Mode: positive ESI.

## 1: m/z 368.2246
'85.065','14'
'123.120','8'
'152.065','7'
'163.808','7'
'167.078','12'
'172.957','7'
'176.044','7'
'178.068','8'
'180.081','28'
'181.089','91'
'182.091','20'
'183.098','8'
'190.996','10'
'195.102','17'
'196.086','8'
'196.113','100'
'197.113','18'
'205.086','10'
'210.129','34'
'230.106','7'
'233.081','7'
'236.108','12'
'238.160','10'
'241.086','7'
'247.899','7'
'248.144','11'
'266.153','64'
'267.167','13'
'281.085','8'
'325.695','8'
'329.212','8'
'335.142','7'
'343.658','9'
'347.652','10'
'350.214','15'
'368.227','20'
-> Ion formula C23H30NO3+; adduct and structure open. Confidence 0.99. RT = 511 s.
Peak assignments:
- 85.065 = C5H9O+
- 180.081 = C13H10N+
- 195.102 = C11H15O3+
- 196.113 = C14H14N+
- 205.086 = C12H13O3+
- 210.129 = C15H16N+
- 236.108 = C16H14NO+
- 238.160 = C17H20N+
- 241.086 = C15H13O3+
- 248.144 = C18H18N+
- 266.153 = C18H20NO+
- 329.212 = C21H29O3+ (loss of C2HN)
- 350.214 = C23H28NO2+ (loss of H2O)

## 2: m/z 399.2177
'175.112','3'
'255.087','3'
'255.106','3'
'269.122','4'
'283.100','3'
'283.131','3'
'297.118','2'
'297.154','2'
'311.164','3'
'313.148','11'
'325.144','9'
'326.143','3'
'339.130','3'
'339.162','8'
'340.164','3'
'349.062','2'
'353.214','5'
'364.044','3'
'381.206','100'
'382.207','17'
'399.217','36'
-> Likely formula C24H30O5 ([M+H]+, ion C24H31O5+). Likely class: Coumarins and derivatives. Confidence 0.95. RT = 509 s.
Peak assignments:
- 325.144 = C20H21O4+ (loss of C4H10O)
- 339.162 = C21H23O4+ (loss of C3H8O)
- 353.214 = C23H29O3+ (loss of CH2O2)
- 381.206 = C24H29O4+ (loss of H2O)
- 399.217 = C24H31O5+ (precursor)

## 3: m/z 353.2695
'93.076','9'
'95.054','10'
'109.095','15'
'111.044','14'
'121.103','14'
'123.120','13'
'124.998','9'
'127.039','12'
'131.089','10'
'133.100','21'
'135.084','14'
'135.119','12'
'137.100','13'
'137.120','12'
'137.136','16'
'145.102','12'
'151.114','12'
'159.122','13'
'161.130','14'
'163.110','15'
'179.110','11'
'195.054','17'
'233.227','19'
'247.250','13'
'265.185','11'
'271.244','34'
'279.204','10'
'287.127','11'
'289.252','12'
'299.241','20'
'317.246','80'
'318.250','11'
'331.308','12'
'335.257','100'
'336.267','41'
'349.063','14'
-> Ion formula C21H37O4+; adduct and structure open. Confidence 0.98. RT = 519 s.
Peak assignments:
- 111.044 = C6H7O2+
- 127.039 = C6H7O3+
- 133.100 = C10H13+
- 145.102 = C11H13+
- 233.227 = C17H29+
- 271.244 = C20H31+ (loss of CH6O4)
- 289.252 = C20H33O+ (loss of CH2O2 + H2O)
- 317.246 = C21H33O2+ (loss of 2 H2O)
- 335.257 = C21H35O3+ (loss of H2O)

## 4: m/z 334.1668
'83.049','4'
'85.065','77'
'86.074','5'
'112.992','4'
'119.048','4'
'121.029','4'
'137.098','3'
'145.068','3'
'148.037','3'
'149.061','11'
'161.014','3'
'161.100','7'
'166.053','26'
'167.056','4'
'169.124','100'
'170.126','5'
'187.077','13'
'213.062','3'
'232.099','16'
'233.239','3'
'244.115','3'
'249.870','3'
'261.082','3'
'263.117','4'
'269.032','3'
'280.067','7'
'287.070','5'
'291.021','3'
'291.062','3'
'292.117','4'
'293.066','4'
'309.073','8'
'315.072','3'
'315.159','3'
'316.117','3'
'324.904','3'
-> Ion formula C18H24NO5+; adduct and structure open. Likely class: Benzene and substituted derivatives. Confidence 0.99. RT = 389 s.
Peak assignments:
- 83.049 = C5H7O+
- 85.065 = C5H9O+
- 121.029 = C7H5O2+
- 149.061 = C9H9O2+
- 169.124 = C10H17O2+
- 187.077 = C12H11O2+

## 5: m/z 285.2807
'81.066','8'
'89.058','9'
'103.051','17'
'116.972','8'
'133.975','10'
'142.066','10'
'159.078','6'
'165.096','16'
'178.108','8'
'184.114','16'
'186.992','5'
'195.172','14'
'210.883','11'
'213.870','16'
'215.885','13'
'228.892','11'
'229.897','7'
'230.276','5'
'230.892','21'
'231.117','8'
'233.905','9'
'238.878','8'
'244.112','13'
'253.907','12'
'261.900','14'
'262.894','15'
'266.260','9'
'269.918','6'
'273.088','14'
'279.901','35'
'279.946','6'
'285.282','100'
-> Unknown. RT = 663 s

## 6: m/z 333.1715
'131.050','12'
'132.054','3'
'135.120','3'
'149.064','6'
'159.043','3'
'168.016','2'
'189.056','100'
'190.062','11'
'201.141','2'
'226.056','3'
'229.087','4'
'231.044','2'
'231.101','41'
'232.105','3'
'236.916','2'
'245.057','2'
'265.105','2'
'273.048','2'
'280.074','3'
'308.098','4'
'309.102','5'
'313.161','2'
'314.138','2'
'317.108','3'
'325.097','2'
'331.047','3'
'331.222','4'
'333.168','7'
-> Likely formula C19H24O5 ([M+H]+, ion C19H25O5+). Likely class: Coumarins and derivatives. Confidence 0.96. RT = 420 s.
Peak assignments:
- 131.050 = C9H7O+
- 189.056 = C11H9O3+
- 231.101 = C14H15O3+
- 333.168 = C19H25O5+ (precursor)

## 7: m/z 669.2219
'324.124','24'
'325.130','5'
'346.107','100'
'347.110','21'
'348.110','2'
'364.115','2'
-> Ion formula C38H34N2NaO8+; adduct and structure open. Confidence 0.94. RT = 397 s.
Peak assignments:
- 324.124 = C19H18NO4+

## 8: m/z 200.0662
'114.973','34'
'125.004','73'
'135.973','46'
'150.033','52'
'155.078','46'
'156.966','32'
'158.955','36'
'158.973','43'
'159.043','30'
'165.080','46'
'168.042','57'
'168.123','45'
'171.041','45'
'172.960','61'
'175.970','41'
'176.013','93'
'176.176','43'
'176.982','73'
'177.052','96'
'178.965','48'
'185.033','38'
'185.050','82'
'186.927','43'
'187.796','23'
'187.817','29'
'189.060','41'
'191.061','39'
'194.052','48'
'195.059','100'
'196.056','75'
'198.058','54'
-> No confident match or formula. RT = 389 s

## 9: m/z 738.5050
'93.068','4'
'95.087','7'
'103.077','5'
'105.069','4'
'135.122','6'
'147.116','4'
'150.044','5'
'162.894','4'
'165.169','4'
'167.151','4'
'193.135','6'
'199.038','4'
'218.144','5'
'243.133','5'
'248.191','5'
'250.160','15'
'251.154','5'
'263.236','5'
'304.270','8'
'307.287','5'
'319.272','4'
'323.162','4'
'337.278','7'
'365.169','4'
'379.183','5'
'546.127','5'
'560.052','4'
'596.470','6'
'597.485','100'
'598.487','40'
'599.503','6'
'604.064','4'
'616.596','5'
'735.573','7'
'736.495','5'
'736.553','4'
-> Fragments are those of a phosphatidylethanolamine. Mass fits PE 36:5, C41H72NO8P, as [M+H]+. RT = 717 s.
Peak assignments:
- 250.160 = C18H20N+
- 263.236 = C18H31O+
- 599.503 = C39H67O4+

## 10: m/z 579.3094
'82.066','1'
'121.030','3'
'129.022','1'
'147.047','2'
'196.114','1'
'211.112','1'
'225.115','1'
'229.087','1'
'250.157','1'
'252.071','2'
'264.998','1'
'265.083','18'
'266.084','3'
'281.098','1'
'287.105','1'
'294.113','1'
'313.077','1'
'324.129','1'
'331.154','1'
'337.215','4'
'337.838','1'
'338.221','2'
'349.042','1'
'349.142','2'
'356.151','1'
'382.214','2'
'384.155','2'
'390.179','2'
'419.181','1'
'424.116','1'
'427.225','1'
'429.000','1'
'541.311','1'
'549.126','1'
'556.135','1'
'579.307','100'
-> Unknown. RT = 648 s

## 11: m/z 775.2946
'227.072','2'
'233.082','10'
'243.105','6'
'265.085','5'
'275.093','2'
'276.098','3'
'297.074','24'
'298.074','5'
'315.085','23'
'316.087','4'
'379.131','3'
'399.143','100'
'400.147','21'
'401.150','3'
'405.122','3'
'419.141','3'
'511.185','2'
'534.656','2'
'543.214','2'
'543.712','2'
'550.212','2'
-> Ion formula C40H48NaO14+; adduct and structure open. Likely class: Coumarins and derivatives. Confidence 0.92. RT = 387 s.
Peak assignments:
- 233.082 = C13H13O4+
- 243.105 = C8H19O8+

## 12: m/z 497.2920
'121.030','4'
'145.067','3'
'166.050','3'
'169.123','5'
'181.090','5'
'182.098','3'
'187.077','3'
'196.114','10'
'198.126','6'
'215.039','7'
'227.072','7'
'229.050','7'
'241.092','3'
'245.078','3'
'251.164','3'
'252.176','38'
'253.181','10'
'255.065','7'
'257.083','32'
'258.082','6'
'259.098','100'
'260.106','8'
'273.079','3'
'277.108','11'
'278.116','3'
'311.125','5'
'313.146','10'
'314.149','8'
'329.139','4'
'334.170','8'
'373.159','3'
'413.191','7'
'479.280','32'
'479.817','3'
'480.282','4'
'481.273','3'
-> Ion formula C30H41O6+; adduct and structure open. Confidence 0.93. RT = 541 s.
Peak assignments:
- 169.123 = C10H17O2+
- 227.072 = C14H11O3+
- 229.050 = C13H9O4+
- 255.065 = C15H11O4+
- 259.098 = C15H15O4+
- 277.108 = C15H17O5+
- 311.125 = C19H19O4+
- 479.280 = C30H39O5+ (loss of H2O)

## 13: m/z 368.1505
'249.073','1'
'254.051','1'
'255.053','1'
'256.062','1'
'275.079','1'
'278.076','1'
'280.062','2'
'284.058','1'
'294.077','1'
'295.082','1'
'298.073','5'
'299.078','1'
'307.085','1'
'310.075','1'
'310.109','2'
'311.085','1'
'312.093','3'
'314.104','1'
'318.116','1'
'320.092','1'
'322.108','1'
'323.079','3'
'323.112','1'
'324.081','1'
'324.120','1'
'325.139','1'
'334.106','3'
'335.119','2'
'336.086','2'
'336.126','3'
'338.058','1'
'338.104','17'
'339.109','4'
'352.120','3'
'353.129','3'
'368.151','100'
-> Likely formula C21H21NO5 ([M+H]+, ion C21H22NO5+). Likely class: Quinolines and derivatives. Confidence 0.96. RT = 464 s.
Peak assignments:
- 249.073 = C13H13O5+
- 256.062 = C14H10NO4+
- 280.062 = C16H10NO4+ (loss of C5H12O)
- 294.077 = C17H12NO4+ (loss of C4H10O)
- 298.073 = C16H12NO5+ (loss of C5H10)
- 310.109 = C18H16NO4+ (loss of C3H6O)
- 314.104 = C17H16NO5+ (loss of C4H6)
- 320.092 = C19H14NO4+ (loss of C2H8O)
- 322.108 = C19H16NO4+ (loss of C2H6O)
- 334.106 = C20H16NO4+ (loss of CH6O)
- 338.104 = C19H16NO5+ (loss of C2H6)
- 352.120 = C20H18NO5+ (loss of CH4)
- 368.151 = C21H22NO5+ (precursor)

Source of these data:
Source: Citrus sinensis
Instrument: maXis 4G
Preparation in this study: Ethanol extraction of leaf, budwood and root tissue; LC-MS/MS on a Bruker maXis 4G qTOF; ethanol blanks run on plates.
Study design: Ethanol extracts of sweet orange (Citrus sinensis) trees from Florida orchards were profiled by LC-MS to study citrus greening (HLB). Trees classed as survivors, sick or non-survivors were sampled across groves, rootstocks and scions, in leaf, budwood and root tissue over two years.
This injection: health: Survivor; extract: ethanol; material: Roots; strain: Hamlin scion; disease rating: 1; setting: orchard grove; genotype: rootstock Swingle
Title: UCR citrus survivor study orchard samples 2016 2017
